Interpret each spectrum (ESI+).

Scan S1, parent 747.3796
> 171.1160:6 C13H15+
> 199.1475:6 C15H19+
> 245.1523:6 C16H21O2+
> 355.2638:95 C24H35O2+
> 356.2673:34
> 357.2631:7 C20H37O5+
> 373.2325:7
> 373.2728:100 C24H37O3+
> 374.2786:26
> 375.2579:6
> 391.2820:20 C24H39O4+
> 392.2827:10
> 393.2862:6
> 736.4250:6
Call: Likely formula C36H58O16 ([M+H]+, ion C36H59O16+). Likely class: Steroids and steroid derivatives. (p = 0.95). Retention 3.9 min.
Structure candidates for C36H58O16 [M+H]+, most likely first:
- 0.09 CC(CCC(=O)O)C1CCC2C3C(O)CC4CC(OC5OC(C(=O)O)C(OC6OC(CO)C(O)C(O)C6O)C(O)C5O)CCC4(C)C3CC(O)C12C (in silico)
- 0.07 CC(CCC(=O)O)C1CCC2C3C(O)CC4CC(OC5OC(C(=O)O)C(O)C(OC6OC(CO)C(O)C(O)C6O)C5O)CCC4(C)C3CC(O)C12C (in silico)
- 0.84 none of these

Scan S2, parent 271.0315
> 92.0501:12 C6H6N+ (piece *c1ccc(N)cc1)
> 108.0448:14 C6H6NO+ (loss of C3H5N3OS2)
> 116.0284:4 C3H6N3S+ (loss of C6H5NO2S)
> 156.0115:100 C6H6NO2S+ (piece *S(=O)(=O)c1ccc(N)cc1)
> 157.0147:9
> 158.0062:3
> 271.0315:52 precursor
Call: Neutral formula C9H10N4O2S2 ([M+H]+); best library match sulfamethizole, SMILES O=S(=O)(Nc1nnc(C)s1)c1ccc(N)cc1. (Benzenoids > Benzene and substituted derivatives). Retention 2.2 min.

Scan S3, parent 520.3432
> 86.0971:7 C5H12N+
> 104.1074:42 C5H14NO+
> 105.1110:5
> 124.9980:6
> 131.0877:5
> 184.0753:64 C12H10NO+
> 228.9789:8
> 293.9640:5
> 432.2569:5
> 478.2222:5
> 495.1180:5
> 502.3264:5 C26H49NO6P+ (loss of H2O)
> 518.7246:5
> 520.3394:100 precursor
Call: Lipid: LPC 18:2 (C26H50NO7P, [M+H]+). Retention 5.9 min.

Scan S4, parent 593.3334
> 124.0751:8 C7H10NO+
> 164.0697:8 C9H10NO2+
> 180.1017:73 C10H14NO2+
> 181.1089:7 C8H13N4O+
> 301.1524:8
> 303.1707:100 C17H23N2O3+
> 304.1723:18
> 305.1692:4
> 343.1642:23 C19H23N2O4+
> 344.1721:11
> 468.2539:16 C31H34NO3+ (loss of C2H11N3O3)
> 469.2549:4
> 591.3151:11
> 593.3353:23 precursor
Call: Likely formula C33H44N4O6 ([M+H]+, ion C33H45N4O6+). Likely class: Tetrapyrroles and derivatives. (p = 0.98). Retention 4.7 min.
Structure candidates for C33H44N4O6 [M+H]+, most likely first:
- 0.47 Urobilinogen, CCC1=C(C)C(Cc2[nH]c(Cc3[nH]c(CC4NC(=O)C(C)=C4CC)c(C)c3CCC(=O)O)c(CCC(=O)O)c2C)NC1=O
- 0.14 CCC1=C(C)C(Cc2[nH]c(Cc3[nH]c(CC4NC(=O)C(CC)=C4C)c(C)c3CCC(=O)O)c(CCC(=O)O)c2C)NC1=O
- 0.39 none of these

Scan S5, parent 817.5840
> 213.1637:5 C16H21+
> 227.1798:3
> 245.1542:4
> 337.2540:4
> 355.2642:100 C24H35O2+
> 356.2668:25
> 357.2700:3
> 373.2740:57 C24H37O3+
> 374.2769:15
> 375.2791:2
> 391.2828:4
> 799.5766:7 C48H79O9+ (loss of H2O)
> 800.5788:4
> 817.5831:19 precursor
Call: The ion is C48H81O10+. Likely class: Steroids and steroid derivatives. (p = 1.00). Retention 4.6 min.
Structure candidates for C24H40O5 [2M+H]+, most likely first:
- 0.30 cholic acid, CC(CCC(=O)O)C1CCC2C3C(O)CC4CC(O)CCC4(C)C3CC(O)C12C
- 0.70 none of these

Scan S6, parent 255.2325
> 83.0868:25 C6H11+ (loss of C10H20O2)
> 85.1016:26 C6H13+ (loss of C10H18O2)
> 95.0872:28
> 97.1010:29 C7H13+ (loss of C9H18O2)
> 111.1168:34 C8H15+ (loss of C8H16O2)
> 135.1149:34
> 139.1133:36
> 153.1292:25
> 157.1213:25 C9H17O2+ (loss of C7H14)
> 167.1431:39 C11H19O+ (loss of C5H12O)
> 181.1586:28 C12H21O+ (loss of C4H10O)
> 219.2111:100 C16H27+ (loss of 2 H2O)
> 237.2224:95 C16H29O+ (loss of H2O)
> 255.2322:29 precursor
Call: The ion is C16H31O2+. (p = 1.00). Retention 5.7 min.

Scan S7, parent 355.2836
> 81.0692:6 C6H9+
> 83.0886:7
> 95.0824:9
> 107.0953:6
> 109.1009:15 C8H13+
> 121.1006:6 C9H13+
> 226.8966:5
> 245.2249:9 C18H29+ (loss of C3H10O4)
> 246.2282:7
> 263.2366:30 C18H31O+ (loss of C3H8O3)
> 331.3162:5
> 337.2712:20 C21H37O3+ (loss of H2O)
> 338.2772:6
> 355.2819:100
Call: The ion is C21H39O4+. (p = 0.98). Retention 6.7 min.

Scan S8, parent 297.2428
> 79.0568:7
> 95.0856:8 C7H11+
> 107.0845:7 C8H11+ (loss of C10H22O3)
> 109.1049:8
> 121.1006:21 C9H13+ (loss of C9H20O3)
> 123.1203:9
> 139.1120:18 C9H15O+ (loss of C9H18O2)
> 203.1290:8
> 243.2110:7 C18H27+ (loss of 3 H2O)
> 261.2230:20 C18H29O+ (loss of 2 H2O)
> 279.2324:100 C18H31O2+ (loss of H2O)
> 280.2355:25
> 280.2648:13
> 297.2469:38
Call: The ion is C18H33O3+. (p = 1.00). Retention 5.2 min.

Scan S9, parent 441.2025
> 117.0309:3
> 145.0284:9 C9H5O2+
> 177.0550:100 C10H9O3+
> 178.0582:15
> 231.0904:5
> 265.1552:38 C14H21N2O3+ (loss of C10H8O3)
> 266.1602:5
> 291.1320:3
> 292.1479:3
> 337.9992:3
> 345.1524:3
> 397.0892:3
> 426.2683:3
> 441.2026:44 precursor
Call: Level 3: C24H28N2O6 | [M+H]+ | Diferuloyl putrescine or isomer | C(=Cc1ccc(O)c(OC)c1)C(=O)NCCCCNC(=O)C=Cc1ccc(O)c(OC)c1. (Benzenoids > Phenols). Retention 3.5 min.

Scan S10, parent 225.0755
> 101.9530:4
> 119.0490:11 C8H7O+ (loss of C3H6O4)
> 135.0458:4
> 141.9514:4
> 147.0429:15 C9H7O2+ (loss of C2H6O3)
> 175.0377:25 C10H7O3+ (loss of CH6O2)
> 176.0435:5
> 177.0515:3
> 192.0421:11
> 193.0435:4
> 196.9750:4
> 207.0640:100 C11H11O4+ (loss of H2O)
> 208.0704:12
> 225.0729:8
Call: C11H12O5, [M+H]+: Sinapic acid or an isomer (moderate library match). COc1cc(C=CC(=O)O)cc(OC)c1O. Belongs to Cinnamic acids and derivatives. Retention 2.7 min.

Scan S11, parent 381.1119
> 83.0889:4
> 119.9706:4
> 122.0946:40 C6H13NNa+
> 140.1045:4 C6H15NNaO+
> 153.9475:4
> 171.0717:3
> 201.9886:3
> 202.0513:100
> 203.0530:7
> 204.0428:3
> 220.0170:3
> 220.0621:38 C6H15NNaO4S+ (loss of C6H11NO2S)
> 249.3063:3
> 355.0264:3
Call: The ion is C12H26N2NaO6S2+. Likely class: Organic sulfuric acids and derivatives. (p = 0.96). Retention 0.8 min.

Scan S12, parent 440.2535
> 119.0497:5 C8H7O+
> 147.0441:34 C9H7O2+
> 148.0483:3
> 205.1363:5
> 206.1176:41 C12H16NO2+
> 207.1131:3 C11H15N2O2+
> 218.1190:3 C13H16NO2+
> 223.1404:4
> 277.1940:12 C21H25+ (loss of C4H9N3O4)
> 294.1805:3 C15H24N3O3+ (loss of C10H10O)
> 294.2161:24 C16H28N3O2+ (loss of C9H6O2)
> 295.2185:14 C20H27N2+ (loss of C5H7NO4)
> 296.2213:4
> 440.2550:100 precursor
Call: Likely formula C25H33N3O4 ([M+H]+, ion C25H34N3O4+). Likely class: Cinnamic acids and derivatives. (p = 0.95). Retention 2.5 min.
Structure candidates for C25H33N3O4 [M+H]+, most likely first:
- 0.13 NCCCCN(CCCNC(=O)CCc1ccc(O)cc1)C(=O)C=Cc1ccc(O)cc1 (in silico)
- 0.09 O=C(C=Cc1ccc(O)cc1)NCCCCNCCCNC(=O)CCc1ccc(O)cc1 (in silico)
- 0.78 none of these

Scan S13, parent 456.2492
> 140.0724:7
> 147.0440:23 C9H7O2+
> 163.0405:16
> 206.1153:23
> 222.1115:27 C12H16NO3+
> 239.1411:4
> 264.0798:4
> 276.2076:4 C16H26N3O+ (loss of C9H8O4)
> 277.1894:11 C16H25N2O2+ (loss of C9H9NO3)
> 293.1828:7
> 294.2173:17 C16H28N3O2+ (loss of C9H6O3)
> 310.2176:15 C21H28NO+ (loss of C4H6N2O4)
> 448.8946:4
> 456.2495:100 precursor
Call: Likely formula C25H33N3O5 ([M+H]+, ion C25H34N3O5+). (p = 0.93). Retention 2.5 min.

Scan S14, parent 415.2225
> 107.0481:4 C7H7O+
> 137.0599:24 C8H9O2+
> 138.0647:3
> 149.0636:3
> 179.0698:6 C10H11O3+
> 220.1326:37 C13H18NO2+ (loss of C10H13NO3)
> 221.1400:5
> 237.1601:24 C13H21N2O2+ (loss of C10H10O3)
> 238.1618:4
> 249.1635:2 C19H21+ (loss of C4H10N2O5)
> 250.1443:28 C14H20NO3+ (loss of C9H11NO2)
> 251.1458:4
> 267.1708:30 C14H23N2O3+ (loss of C9H8O2)
> 415.2238:100
Call: Likely formula C23H30N2O5 ([M+H]+, ion C23H31N2O5+). (p = 0.98). Retention 3.1 min.
Structure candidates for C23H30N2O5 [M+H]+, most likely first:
- 0.20 COc1cc(CCC(=O)NCCCCNC(=O)CCc2ccc(O)cc2)ccc1O (in silico)
- 0.80 none of these

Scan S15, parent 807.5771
> 357.2744:14 C22H38NaO2+
> 358.2842:4
> 413.2306:3
> 415.1835:3
> 415.2841:100
> 416.2881:27
> 433.2229:3
> 433.2875:29
> 434.2479:4
> 434.2942:9
> 449.2591:7
> 456.3129:9
> 467.2673:3
> 807.5717:7 precursor
Call: The ion is C48H80NaO8+. Likely class: Steroids and steroid derivatives. (p = 0.97). Retention 5.2 min.

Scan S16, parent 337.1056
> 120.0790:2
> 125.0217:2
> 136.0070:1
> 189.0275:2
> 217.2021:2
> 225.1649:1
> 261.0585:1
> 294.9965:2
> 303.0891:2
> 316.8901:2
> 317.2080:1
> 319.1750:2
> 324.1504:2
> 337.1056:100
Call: Not annotated. Retention 5.0 min.

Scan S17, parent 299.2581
> 81.0711:52 C6H9+
> 83.0872:40
> 95.0857:30 C7H11+
> 97.1018:99 C7H13+
> 107.0851:35 C8H11+ (loss of C10H24O3)
> 111.1151:25
> 149.1304:25
> 151.1119:26 C10H15O+ (loss of C8H20O2)
> 165.1249:34
> 179.1426:31
> 179.1829:37
> 193.1608:26
> 263.2369:100 C18H31O+ (loss of 2 H2O)
> 282.2794:26
Call: The ion is C18H35O3+. (p = 1.00). Retention 5.9 min.

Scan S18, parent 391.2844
> 105.0711:4 C8H9+
> 145.1025:4
> 157.1017:4
> 159.1180:6 C12H15+
> 161.1304:5
> 199.1503:3
> 207.1374:5 C13H19O2+ (loss of C11H20O2)
> 213.1628:9 C16H21+ (loss of C8H18O4)
> 337.2539:6 C24H33O+ (loss of 3 H2O)
> 355.2633:100 C24H35O2+ (loss of 2 H2O)
> 356.2663:18
> 373.2740:17 C24H37O3+ (loss of H2O)
> 374.2776:5
> 391.2843:5 precursor
Call: The ion is C24H39O4+. Likely class: Steroids and steroid derivatives. (p = 1.00). Retention 4.5 min.

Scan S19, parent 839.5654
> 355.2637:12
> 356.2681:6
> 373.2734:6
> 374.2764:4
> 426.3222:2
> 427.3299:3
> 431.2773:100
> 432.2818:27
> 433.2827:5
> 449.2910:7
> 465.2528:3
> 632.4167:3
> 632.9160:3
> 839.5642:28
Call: The ion is C48H80NaO10+. Likely class: Steroids and steroid derivatives. (p = 1.00). Retention 4.6 min.

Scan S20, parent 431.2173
> 123.0440:4 C7H7O2+
> 137.0570:10 C3H9N2O4+
> 165.0578:6
> 179.0725:3
> 236.1264:13
> 237.1313:2
> 250.1425:13 C14H20NO3+ (loss of C9H11NO3)
> 251.1450:2
> 253.1538:25 C13H21N2O3+ (loss of C10H10O3)
> 254.1638:3
> 267.1699:23 C14H23N2O3+ (loss of C9H8O3)
> 268.1723:2
> 384.1503:2
> 431.2184:100 precursor
Call: Likely formula C23H30N2O6 ([M+H]+, ion C23H31N2O6+). Likely class: Phenols. (p = 0.97). Retention 2.8 min.
Structure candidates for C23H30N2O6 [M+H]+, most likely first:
- 0.19 COc1cc(CCC(=O)NCCCCNC(=O)CCc2ccc(O)c(O)c2)ccc1O (in silico)
- 0.04 COc1ccc(CCC(=O)NCCCCNC(=O)CCc2ccc(O)c(O)c2)cc1O (in silico)
- 0.77 none of these

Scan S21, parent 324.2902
> 81.0708:8 C6H9+
> 85.1020:10 C6H13+
> 95.0865:15 C7H11+
> 97.1022:9 C7H13+
> 121.1035:8
> 135.1174:14 C10H15+ (loss of C10H23NO2)
> 149.1323:6 C11H17+ (loss of C9H21NO2)
> 171.1412:7
> 247.2409:13 C18H31+ (loss of C2H7NO2)
> 263.2361:7 C18H31O+ (loss of C2H7NO)
> 265.2540:37 C18H33O+ (loss of C2H5NO)
> 283.2635:32 C18H35O2+ (loss of C2H3N)
> 322.2318:8
> 324.2901:100 precursor
Call: The ion is C20H38NO2+. (p = 0.99). Retention 6.4 min.

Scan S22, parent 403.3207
> 147.1165:14 C11H15+
> 149.1305:10
> 165.1269:9 C11H17O+
> 171.1173:9 C13H15+
> 188.1515:9
> 213.1628:12 C16H21+ (loss of C10H22O3)
> 229.1943:14 C17H25+ (loss of C9H18O3)
> 239.1803:9
> 281.2315:10
> 367.3087:30
> 368.2972:13
> 385.3122:100 C26H41O2+ (loss of H2O)
> 386.3144:33
> 403.3217:50 precursor
Call: The ion is C26H43O3+. (p = 0.99). Retention 4.5 min.

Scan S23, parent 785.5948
> 175.1486:3
> 181.1231:2
> 195.1393:4 C12H19O2+
> 201.1657:2
> 243.2116:3
> 247.1689:2
> 275.2005:3
> 339.2719:3
> 357.2790:100 C24H37O2+
> 358.2827:30
> 359.2862:3
> 375.2897:18 C24H39O3+
> 376.2928:5
> 785.5945:3 precursor
Call: The ion is C48H81O8+. Likely class: Steroids and steroid derivatives. (p = 1.00). Retention 5.2 min.

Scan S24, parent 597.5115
> 97.1027:28
> 111.1167:11 C8H15+
> 125.1328:22 C9H17+
> 133.1006:14 C10H13+
> 139.1496:10
> 175.1490:17 C13H19+
> 183.1398:14
> 185.1576:12
> 225.1868:11 C14H25O2+
> 245.2299:46
> 263.2375:91 C18H31O+
> 264.2419:23
> 281.2478:100 C18H33O2+
> 282.2538:21
Call: The ion is C36H69O6+. (p = 0.99). Retention 6.0 min.

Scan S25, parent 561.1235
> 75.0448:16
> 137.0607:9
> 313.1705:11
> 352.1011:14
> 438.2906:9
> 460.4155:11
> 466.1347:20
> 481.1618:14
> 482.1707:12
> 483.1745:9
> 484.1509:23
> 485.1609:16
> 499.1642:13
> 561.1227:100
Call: Not annotated. Retention 2.7 min.

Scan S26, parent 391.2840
> 145.1007:12 C11H13+
> 147.1166:16 C11H15+
> 161.1337:15 C12H17+
> 211.1504:12
> 247.1728:22
> 335.2443:11
> 337.2509:14 C24H33O+ (loss of 3 H2O)
> 355.2635:100 C24H35O2+ (loss of 2 H2O)
> 356.2622:18
> 357.2873:11
> 371.2553:20
> 372.2612:11
> 373.2727:29 C24H37O3+ (loss of H2O)
> 389.2699:38
Call: The ion is C24H39O4+. (p = 1.00). Retention 3.9 min.

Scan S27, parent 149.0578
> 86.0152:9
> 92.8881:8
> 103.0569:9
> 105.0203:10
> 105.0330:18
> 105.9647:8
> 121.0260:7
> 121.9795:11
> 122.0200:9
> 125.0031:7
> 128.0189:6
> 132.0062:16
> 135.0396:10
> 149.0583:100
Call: Unknown. Retention 1.2 min.

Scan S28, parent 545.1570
> 137.0675:10 C5H10N2NaO+
> 162.0589:18 C6H12NO2S+
> 199.0359:20
> 213.0781:10 C7H17O5S+
> 247.0844:9 C14H12N2NaO+
> 289.1576:14
> 315.1161:9
> 320.0324:10
> 366.8885:11
> 379.3138:9
> 463.1281:11
> 465.2004:100 C24H30N2NaO6+ (loss of SO3)
> 466.2018:21
> 545.1613:22 precursor
Call: Likely formula C24H30N2O9S ([M+Na]+, ion C24H30N2NaO9S+). Likely class: Cinnamic acids and derivatives. Another ion of the same compound would help confirm this. (p = 0.91). Retention 2.9 min.

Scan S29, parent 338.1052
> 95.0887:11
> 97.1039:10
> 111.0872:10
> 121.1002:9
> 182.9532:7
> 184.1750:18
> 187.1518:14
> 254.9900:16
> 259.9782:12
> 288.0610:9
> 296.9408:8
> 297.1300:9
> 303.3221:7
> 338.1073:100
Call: No confident match or formula. Retention 7.0 min.

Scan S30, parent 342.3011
> 79.0559:3
> 81.0708:3 C6H9+
> 121.1037:5
> 252.2687:10 C17H34N+ (loss of C3H6O3)
> 264.2685:100 C18H34N+ (loss of C2H6O3)
> 265.2714:17
> 266.2793:3
> 282.2805:7 C18H36NO+ (loss of C2H4O2)
> 294.2776:10 C19H36NO+ (loss of CH4O2)
> 295.2780:5
> 306.2790:23 C20H36NO+ (loss of 2 H2O)
> 307.2837:6
> 324.2898:38 C20H38NO2+ (loss of H2O)
> 325.2927:10
Call: C20H39NO3, [M+H]+: Cer 18:1;O2/2:0 or an isomer (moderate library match). (ceramide). Retention 6.3 min.

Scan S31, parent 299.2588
> 81.0699:9 C6H9+
> 83.0853:9 C6H11+
> 97.1009:15 C7H13+
> 133.1015:8 C10H13+ (loss of C8H22O3)
> 141.1287:22 C9H17O+ (loss of C9H18O2)
> 165.1293:5
> 179.1416:7
> 235.2464:6
> 245.2257:16 C18H29+ (loss of 3 H2O)
> 253.2523:26 C17H33O+ (loss of CH2O2)
> 263.2380:16 C18H31O+ (loss of 2 H2O)
> 281.2462:11 C18H33O2+ (loss of H2O)
> 282.2580:6
> 299.2596:100 precursor
Call: The ion is C18H35O3+. (p = 1.00). Retention 6.5 min.

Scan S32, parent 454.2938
> 155.0119:7
> 163.1464:3
> 173.0186:3
> 195.1501:4
> 282.2773:10 C18H36NO+ (loss of C3H9O6P)
> 283.2862:5
> 313.2741:100 C19H37O3+ (loss of C2H8NO4P)
> 314.2766:30
> 373.2364:4
> 393.2407:13 C19H38O6P+ (loss of C2H7NO)
> 436.2811:21 C21H43NO6P+ (loss of H2O)
> 437.2835:4
> 452.3189:3
> 454.2914:45 precursor
Call: lysophosphatidylethanolamine; LPE 16:0; C21H44NO7P; [M+H]+. Retention 6.0 min.

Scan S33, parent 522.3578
> 86.0979:6
> 88.0415:6
> 104.1083:28 C5H14NO+
> 125.1348:6
> 162.1051:5
> 184.0739:75 C5H15NO4P+
> 285.2833:5
> 341.2938:5
> 351.1688:6
> 357.2321:7
> 495.4095:8
> 504.3539:8
> 519.3476:8
> 522.3545:100 precursor
Call: [M+H]+ of LPC 18:1, C26H52NO7P (rule-based lipid annotation). The chain is known only by its carbons and double bonds. Retention 6.4 min.

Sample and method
Source: Homo sapiens
MS platform: impact
Preparation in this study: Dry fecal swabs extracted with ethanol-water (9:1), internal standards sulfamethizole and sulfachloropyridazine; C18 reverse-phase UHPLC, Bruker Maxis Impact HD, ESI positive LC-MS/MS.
Material: feces
Method: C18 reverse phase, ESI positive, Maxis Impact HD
Clinical group: healthy
Extract: ethanol-water (9:1)
Time: day 24
Dataset: Malawi Legume Study
Accession: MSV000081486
